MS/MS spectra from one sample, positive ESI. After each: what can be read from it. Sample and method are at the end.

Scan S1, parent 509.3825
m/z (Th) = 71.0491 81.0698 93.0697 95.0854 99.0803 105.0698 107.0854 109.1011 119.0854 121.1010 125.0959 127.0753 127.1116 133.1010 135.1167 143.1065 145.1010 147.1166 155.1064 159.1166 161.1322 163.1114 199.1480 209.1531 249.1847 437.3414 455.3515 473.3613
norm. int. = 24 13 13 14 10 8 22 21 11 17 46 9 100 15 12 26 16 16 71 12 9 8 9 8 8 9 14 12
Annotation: C30H53O6+; most likely C30H52O6 as [M+H]+. No structure assigned. Likely class: Prenol lipids. RT = 5.1 min

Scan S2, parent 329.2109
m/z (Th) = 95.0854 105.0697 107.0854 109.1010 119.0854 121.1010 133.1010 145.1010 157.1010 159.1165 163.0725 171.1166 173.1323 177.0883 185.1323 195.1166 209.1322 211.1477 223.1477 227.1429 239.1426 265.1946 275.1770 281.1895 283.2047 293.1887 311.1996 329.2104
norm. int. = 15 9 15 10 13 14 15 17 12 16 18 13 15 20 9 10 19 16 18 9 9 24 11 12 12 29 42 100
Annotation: Main product ions: 311.1996 C21H27O2+, 293.1887 C21H25O+. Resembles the [M+H]+ spectrum of 3,8,12,16-tetramethyl-7,18-dioxatricyclo[13.3.0.06,8]octadeca-2,11,15-trien-17-one (CC1=CCCC2(C)OC2CCC(C)=CC2OC(=O)C(C)=C2CC1, m/z 317.2111); the precursor differs by +C. So [M+H]+ of C21H28O3. The link is tentative. RT = 5.1 min

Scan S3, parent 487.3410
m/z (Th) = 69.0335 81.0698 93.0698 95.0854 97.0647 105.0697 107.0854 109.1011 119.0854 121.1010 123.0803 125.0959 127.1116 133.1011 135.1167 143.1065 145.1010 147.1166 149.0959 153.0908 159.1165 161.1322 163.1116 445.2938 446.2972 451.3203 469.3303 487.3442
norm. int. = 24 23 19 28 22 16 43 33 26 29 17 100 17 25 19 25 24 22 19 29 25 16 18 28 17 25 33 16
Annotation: Peaks explained: 469.3303 C30H45O4+, 125.0959 C8H13O+, 109.1011 C8H13+, 107.0854 C8H11+. Ion formula C30H47O5+; adduct and structure open. RT = 5.1 min

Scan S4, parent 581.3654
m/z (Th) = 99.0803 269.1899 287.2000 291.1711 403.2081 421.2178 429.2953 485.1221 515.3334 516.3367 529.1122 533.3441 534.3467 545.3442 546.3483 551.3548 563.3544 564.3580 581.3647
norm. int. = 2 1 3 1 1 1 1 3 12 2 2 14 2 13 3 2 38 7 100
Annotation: C30H54NaO9+; most likely C30H54O9 as [M+Na]+. No structure assigned. RT = 5.1 min

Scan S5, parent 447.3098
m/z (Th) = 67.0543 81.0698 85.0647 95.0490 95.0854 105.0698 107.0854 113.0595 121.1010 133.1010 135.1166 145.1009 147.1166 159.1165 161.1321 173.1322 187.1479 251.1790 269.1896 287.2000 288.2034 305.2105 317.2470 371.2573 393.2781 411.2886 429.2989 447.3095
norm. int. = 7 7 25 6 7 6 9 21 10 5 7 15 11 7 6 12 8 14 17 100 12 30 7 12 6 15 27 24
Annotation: Peaks explained: 429.2989 C27H41O4+, 305.2105 C19H29O3+, 287.2000 C19H27O2+, 85.0647 C5H9O+. Ion formula C27H43O5+; adduct and structure open. RT = 5.1 min

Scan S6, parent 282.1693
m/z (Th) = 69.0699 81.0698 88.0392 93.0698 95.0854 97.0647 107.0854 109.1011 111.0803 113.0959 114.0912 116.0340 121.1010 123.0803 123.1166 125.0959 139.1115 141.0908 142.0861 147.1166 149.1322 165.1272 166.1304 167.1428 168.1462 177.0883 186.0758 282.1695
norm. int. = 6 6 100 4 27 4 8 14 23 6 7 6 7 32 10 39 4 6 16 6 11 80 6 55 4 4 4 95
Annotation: Ion formula C15H24NO4+; adduct and structure open. RT = 5.2 min

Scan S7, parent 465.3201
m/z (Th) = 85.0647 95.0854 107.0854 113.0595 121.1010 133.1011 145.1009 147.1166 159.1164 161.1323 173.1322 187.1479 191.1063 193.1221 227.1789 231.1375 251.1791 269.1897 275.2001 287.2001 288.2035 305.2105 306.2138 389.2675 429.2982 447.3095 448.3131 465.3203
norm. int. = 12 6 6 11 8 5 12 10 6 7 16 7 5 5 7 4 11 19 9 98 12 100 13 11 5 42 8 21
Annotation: Ion formula C27H45O6+; adduct and structure open. RT = 5.2 min

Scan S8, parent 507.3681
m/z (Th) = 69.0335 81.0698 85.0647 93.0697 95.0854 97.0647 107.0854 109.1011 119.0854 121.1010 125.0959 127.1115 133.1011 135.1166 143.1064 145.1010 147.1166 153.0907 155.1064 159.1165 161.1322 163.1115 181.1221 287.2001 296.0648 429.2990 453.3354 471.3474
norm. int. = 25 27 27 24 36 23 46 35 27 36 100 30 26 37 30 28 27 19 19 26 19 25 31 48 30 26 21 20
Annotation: Fragment formulas: 287.2001 C19H27O2+, 135.1166 C10H15+, 125.0959 C8H13O+, 109.1011 C8H13+, 107.0854 C8H11+, 95.0854 C7H11+. Ion formula C30H51O6+; adduct and structure open. RT = 5.2 min

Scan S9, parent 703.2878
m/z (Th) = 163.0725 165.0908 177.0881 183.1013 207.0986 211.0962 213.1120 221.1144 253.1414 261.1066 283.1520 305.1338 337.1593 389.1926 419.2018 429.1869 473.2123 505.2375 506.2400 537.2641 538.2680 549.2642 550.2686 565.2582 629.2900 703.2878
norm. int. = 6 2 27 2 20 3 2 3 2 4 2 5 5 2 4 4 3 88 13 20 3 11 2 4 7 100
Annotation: Unknown. RT = 5.2 min

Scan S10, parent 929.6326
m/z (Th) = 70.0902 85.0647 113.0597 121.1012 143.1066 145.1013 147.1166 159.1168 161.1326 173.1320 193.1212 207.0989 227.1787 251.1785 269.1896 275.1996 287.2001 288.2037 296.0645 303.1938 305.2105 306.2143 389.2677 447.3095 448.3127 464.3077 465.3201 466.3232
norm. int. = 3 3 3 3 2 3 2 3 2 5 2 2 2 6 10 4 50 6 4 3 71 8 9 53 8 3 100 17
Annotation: Assigned ions: 465.3201 C27H45O6+, 447.3095 C27H43O5+, 305.2105 C19H29O3+, 287.2001 C19H27O2+. Ion formula C54H89O12+; adduct and structure open. RT = 5.2 min

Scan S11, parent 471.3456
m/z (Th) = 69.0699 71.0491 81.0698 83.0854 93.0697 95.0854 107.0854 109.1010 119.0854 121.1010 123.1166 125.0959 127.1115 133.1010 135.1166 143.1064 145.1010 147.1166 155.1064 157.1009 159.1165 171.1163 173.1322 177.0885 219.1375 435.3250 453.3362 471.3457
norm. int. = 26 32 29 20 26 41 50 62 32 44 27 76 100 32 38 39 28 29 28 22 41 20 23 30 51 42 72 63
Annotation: Fragment formulas: 127.1115 C8H15O+, 125.0959 C8H13O+. Ion formula C30H47O4+; adduct and structure open. RT = 5.2 min

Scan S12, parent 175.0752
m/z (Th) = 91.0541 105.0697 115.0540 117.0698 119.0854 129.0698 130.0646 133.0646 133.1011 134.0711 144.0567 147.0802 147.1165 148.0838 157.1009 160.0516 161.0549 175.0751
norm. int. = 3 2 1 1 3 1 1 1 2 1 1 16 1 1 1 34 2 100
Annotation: Ion formula C11H11O2+; adduct and structure open. RT = 5.2 min.
Chance of each structure for C11H10O2 [M+H]+: 37% 4-Methoxy-1-naphthol, COc1ccc(O)c2ccccc12; 6% 8-Methoxynaphthalene-1-ol, COc1cccc2cccc(O)c12; 6% 5-methoxynaphthalen-1-ol, COc1cccc2c(O)cccc12; 51% something else

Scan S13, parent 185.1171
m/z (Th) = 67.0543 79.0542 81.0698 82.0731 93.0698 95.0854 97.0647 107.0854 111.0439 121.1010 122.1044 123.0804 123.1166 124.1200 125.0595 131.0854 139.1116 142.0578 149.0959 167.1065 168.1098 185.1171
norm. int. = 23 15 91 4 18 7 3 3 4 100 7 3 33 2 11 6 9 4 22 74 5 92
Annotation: C10H17O3+; most likely C10H16O3 as [M+H]+. No structure assigned. RT = 5.2 min

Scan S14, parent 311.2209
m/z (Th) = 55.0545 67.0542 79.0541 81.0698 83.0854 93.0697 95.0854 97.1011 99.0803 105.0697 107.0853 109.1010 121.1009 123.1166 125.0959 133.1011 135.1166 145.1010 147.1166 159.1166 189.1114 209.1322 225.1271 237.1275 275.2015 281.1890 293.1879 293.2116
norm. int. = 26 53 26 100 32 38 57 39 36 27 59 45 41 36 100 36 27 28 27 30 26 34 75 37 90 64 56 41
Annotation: Ion formula C18H31O4+; adduct and structure open. RT = 5.2 min

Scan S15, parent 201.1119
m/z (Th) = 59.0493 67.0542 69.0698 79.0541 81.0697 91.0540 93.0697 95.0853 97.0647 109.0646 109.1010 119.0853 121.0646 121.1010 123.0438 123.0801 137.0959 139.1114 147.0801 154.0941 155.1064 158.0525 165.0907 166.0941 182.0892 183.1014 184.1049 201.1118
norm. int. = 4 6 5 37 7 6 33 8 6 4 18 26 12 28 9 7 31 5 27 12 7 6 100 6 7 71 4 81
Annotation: Peaks explained: 183.1014 C10H15O3+, 165.0907 C10H13O2+, 79.0541 C6H7+. Ion formula C10H17O4+; adduct and structure open. RT = 5.2 min

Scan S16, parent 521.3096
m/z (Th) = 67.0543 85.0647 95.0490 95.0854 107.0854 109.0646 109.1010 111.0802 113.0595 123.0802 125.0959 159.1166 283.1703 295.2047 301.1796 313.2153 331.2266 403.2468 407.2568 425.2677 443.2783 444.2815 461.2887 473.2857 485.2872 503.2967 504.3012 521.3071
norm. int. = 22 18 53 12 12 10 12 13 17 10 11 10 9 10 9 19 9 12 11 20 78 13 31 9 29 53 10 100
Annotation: Ion formula C29H45O8+; adduct and structure open. RT = 5.3 min

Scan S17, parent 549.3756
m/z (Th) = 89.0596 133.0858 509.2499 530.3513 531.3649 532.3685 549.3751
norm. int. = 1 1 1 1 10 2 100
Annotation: C30H54NaO7+; most likely C30H54O7 as [M+Na]+. No structure assigned. RT = 5.3 min.
Chance of each structure for C30H54O7 [M+Na]+: 4% CC(=CCCC=C(C)CC(O)C(O)C1(C)CCC(C(C)(C)O)O1)CCC(O)C1(C)CCC(C(C)(C)O)O1 (in silico); 4% CC(C)C(CCC(C)C1CC(O)C2C1(C)CCC1C2(O)CC(O)C2(O)CC(O)CCC12C)C(O)C(C)O; 3% CC(=CCCC(C)(O)C(O)CCC(C)=CCCC=C(C)CC(O)C(O)C(C)(O)CCC=C(C)CO)CO (in silico); 89% something else

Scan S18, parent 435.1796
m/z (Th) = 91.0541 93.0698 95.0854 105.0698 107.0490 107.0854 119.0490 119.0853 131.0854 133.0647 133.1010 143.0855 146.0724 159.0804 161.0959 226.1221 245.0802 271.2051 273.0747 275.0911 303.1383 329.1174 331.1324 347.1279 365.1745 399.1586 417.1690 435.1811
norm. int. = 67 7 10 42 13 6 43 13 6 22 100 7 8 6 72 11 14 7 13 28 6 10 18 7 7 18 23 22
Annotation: Assigned ions: 275.0911 C15H15O5+, 161.0959 C11H13O+, 133.1010 C10H13+, 119.0490 C8H7O+, 105.0698 C8H9+, 91.0541 C7H7+. Best ion formula, uncertain: C26H27O6+. RT = 5.3 min

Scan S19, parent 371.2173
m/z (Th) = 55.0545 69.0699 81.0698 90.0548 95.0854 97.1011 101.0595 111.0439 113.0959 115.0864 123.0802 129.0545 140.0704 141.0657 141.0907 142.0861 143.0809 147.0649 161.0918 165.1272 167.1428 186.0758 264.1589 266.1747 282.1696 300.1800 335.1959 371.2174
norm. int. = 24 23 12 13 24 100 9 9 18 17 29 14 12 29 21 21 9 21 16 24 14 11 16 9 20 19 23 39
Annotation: Formula only (level 4): C18H30N2O6, [M+H]+. RT = 5.3 min

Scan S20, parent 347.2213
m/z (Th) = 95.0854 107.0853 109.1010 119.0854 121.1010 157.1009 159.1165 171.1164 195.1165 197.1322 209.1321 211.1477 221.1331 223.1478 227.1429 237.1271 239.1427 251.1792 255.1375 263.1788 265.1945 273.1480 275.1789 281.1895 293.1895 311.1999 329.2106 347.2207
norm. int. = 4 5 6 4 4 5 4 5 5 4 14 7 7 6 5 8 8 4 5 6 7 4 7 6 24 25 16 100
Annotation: Assigned ions: 329.2106 C21H29O3+, 311.1999 C21H27O2+, 293.1895 C21H25O+, 275.1789 C21H23+, 265.1945 C20H25+, 211.1477 C16H19+. Ion formula C21H31O4+; adduct and structure open. RT = 5.3 min.
Chance of each structure for C21H30O4 [M+H]+: 10% Corticosterone, CC12CCC(=O)C=C1CCC1C2C(O)CC2(C)C(C(=O)CO)CCC12; 90% something else

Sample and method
Species: Alternaria
MS platform: Q Exactive
Extract: ethyl acetate
Material: fungal culture extract
Method: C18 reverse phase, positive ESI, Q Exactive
Time: 3 weeks
Dataset: Chemical and Genetic Fungal Diversity
Accession: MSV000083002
